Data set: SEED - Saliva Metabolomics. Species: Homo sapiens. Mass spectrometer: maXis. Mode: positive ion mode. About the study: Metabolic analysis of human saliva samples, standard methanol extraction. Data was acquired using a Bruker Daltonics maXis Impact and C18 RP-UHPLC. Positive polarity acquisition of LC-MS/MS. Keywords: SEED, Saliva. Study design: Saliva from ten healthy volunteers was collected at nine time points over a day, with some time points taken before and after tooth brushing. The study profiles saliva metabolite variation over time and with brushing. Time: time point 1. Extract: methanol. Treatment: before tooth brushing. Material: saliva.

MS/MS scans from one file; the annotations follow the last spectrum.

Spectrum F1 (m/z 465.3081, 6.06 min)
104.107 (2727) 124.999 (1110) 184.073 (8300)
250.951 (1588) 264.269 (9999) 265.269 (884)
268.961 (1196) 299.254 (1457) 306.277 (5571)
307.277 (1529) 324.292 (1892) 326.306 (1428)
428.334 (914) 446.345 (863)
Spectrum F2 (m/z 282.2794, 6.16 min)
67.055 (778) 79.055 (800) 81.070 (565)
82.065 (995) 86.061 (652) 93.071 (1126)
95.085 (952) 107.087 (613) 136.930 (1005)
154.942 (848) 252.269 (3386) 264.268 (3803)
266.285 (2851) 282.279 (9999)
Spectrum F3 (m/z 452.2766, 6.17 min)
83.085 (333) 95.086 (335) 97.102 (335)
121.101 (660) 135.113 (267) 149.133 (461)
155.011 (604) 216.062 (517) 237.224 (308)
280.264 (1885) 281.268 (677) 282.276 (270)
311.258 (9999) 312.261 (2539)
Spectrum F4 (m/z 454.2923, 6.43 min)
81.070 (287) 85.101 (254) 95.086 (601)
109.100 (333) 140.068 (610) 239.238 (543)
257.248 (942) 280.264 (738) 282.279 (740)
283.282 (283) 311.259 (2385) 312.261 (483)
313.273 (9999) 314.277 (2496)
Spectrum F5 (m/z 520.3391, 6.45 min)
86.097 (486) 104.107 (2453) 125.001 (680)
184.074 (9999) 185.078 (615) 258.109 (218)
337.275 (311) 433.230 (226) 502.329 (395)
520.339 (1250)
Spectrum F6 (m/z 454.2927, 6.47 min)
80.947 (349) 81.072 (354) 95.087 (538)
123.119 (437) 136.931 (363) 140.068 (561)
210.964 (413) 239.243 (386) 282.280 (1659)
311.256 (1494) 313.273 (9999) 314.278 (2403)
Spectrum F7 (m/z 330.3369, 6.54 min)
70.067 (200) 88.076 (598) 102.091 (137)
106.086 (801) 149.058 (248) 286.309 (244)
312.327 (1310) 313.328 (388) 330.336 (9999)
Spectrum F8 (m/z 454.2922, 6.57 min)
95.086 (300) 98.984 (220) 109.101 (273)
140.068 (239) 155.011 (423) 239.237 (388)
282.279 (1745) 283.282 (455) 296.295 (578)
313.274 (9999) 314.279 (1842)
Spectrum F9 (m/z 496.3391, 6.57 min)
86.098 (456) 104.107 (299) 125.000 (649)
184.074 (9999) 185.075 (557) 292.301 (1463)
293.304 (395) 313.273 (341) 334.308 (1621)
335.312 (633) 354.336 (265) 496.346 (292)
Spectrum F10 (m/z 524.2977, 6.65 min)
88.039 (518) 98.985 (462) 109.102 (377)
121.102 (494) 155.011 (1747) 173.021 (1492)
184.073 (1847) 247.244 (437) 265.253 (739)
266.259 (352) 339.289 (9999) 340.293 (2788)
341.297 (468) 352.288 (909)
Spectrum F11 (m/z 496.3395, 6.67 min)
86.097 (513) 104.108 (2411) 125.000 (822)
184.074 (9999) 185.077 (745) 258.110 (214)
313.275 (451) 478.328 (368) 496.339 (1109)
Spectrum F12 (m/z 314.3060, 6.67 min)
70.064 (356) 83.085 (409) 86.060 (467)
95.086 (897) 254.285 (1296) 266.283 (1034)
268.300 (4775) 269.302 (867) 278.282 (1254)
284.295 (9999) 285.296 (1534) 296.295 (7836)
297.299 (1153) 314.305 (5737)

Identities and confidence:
F1 (465.3081): Ion formula C22H46N2O6P+; adduct and structure open. (p = 0.97).
Peak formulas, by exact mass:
- 326.306 C20H40NO2+
- 324.292 C20H38NO2+
- 264.269 C18H34N+
- 184.073 C5H15NO4P+
- 124.999 C4HN2O3+
- 104.107 C5H14NO+
F2 (282.2794): Ion formula C18H36NO+; adduct and structure open.
Peak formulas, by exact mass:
- 282.279 precursor
- 264.268 C18H34N+
- 252.269 C17H34N+
- 107.087 C8H11+
- 95.085 C7H11+
- 86.061 C4H8NO+
- 82.065 C5H8N+
- 81.070 C6H9+
- 79.055 C6H7+
- 67.055 C5H7+
F3 (452.2766): Level 3: LPE 16:1 | C21H42NO7P | [M+H]+. The chain is known only by its carbons and double bonds.
Peak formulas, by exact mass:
- 311.258 C19H35O3+
- 280.264 C18H34NO+
- 155.011 C3H8O5P+
- 149.133 C11H17+
- 121.101 C9H13+
F4 (454.2923): lysophosphatidylethanolamine; LPE 16:0; C21H44NO7P; [M+H]+.
Peak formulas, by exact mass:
- 313.273 C19H37O3+
- 311.259 C19H35O3+
- 282.279 C18H36NO+
- 280.264 C18H34NO+
- 257.248 C16H33O2+
- 239.238 C16H31O+
- 95.086 C7H11+
F5 (520.3391): [M+H]+ of LPC 18:2, C26H50NO7P (rule-based lipid annotation).
Peak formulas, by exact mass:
- 520.339 precursor
- 184.074 C5H15NO4P+
- 125.001 C2H6O4P+
- 104.107 C5H14NO+
- 86.097 C5H12N+
F6 (454.2927): lysophosphatidylethanolamine; LPE 16:0; C21H44NO7P; [M+H]+.
Peak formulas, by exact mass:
- 313.273 C19H37O3+
- 282.280 C18H36NO+
- 95.087 C7H11+
F7 (330.3369): Ion formula C20H44NO2+; adduct and structure open. Class: Fatty Acyls. (p = 1.00).
Peak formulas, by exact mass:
- 330.336 precursor
- 312.327 C20H42NO+
F8 (454.2922): [M+H]+ of LPE 16:0, C21H44NO7P (rule-based lipid annotation).
Peak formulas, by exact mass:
- 313.274 C19H37O3+
- 296.295 C19H38NO+
- 282.279 C18H36NO+
- 155.011 C3H8O5P+
F9 (496.3391): lysophosphatidylcholine; LPC 16:0; C24H50NO7P; [M+H]+.
Peak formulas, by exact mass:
- 496.346 precursor
- 292.301 C20H38N+
- 184.074 C5H15NO4P+
- 125.000 C2H6O4P+
F10 (524.2977): [M+H]+ of C24H46NO9P. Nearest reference: LPS 18:1; the fit is partial.
Peak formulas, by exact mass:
- 339.289 C21H39O3+
- 265.253 C18H33O+
- 173.021 C3H10O6P+
- 155.011 C3H8O5P+
- 121.102 C9H13+
- 109.102 C8H13+
- 98.985 H4O4P+
- 88.039 C3H6NO2+
F11 (496.3395): LPC 16:0, C24H50NO7P, [M+H]+; lysophosphatidylcholine by its class-specific fragments.
Peak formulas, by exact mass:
- 496.339 precursor
- 313.275 C19H37O3+
- 184.074 C5H15NO4P+
- 125.000 C2H6O4P+
- 104.108 C5H14NO+
- 86.097 C5H12N+
F12 (314.3060): Ion formula C19H40NO2+; adduct and structure open. (p = 1.00).
Peak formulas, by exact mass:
- 314.305 precursor
- 296.295 C19H38NO+
- 284.295 C18H38NO+
- 268.300 C18H38N+
- 254.285 C17H36N+
- 95.086 C7H11+
- 86.060 C4H8NO+
Chance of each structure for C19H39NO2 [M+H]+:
- 2-amino-1-hydroxynonadecan-3-one, CCCCCCCCCCCCCCCCC(=O)C(N)CO (0.21)
- not listed (0.79)
